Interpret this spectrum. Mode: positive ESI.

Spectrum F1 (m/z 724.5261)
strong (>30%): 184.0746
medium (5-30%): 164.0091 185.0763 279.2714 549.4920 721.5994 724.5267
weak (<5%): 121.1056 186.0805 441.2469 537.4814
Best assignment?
The ion is C39H76NNaO7P+. Class: Glycerophospholipids. This ion alone may not settle the call. (p = 0.91). RT = 738 s.
Peak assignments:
- 724.5267: C39H76NNaO7P+ (precursor)
- 164.0091: C2H8NNaO4P+

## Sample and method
Source: Homo sapiens
Instrument: maXis
Sample: extract: ethyl acetate:methanol:water 2:2:1; clinical group: cystic fibrosis; material: lung tissue
Dataset: Cystic Fibrosis Human lung tissue
Tags: cystic fibrosis, human tissue, lung
MassIVE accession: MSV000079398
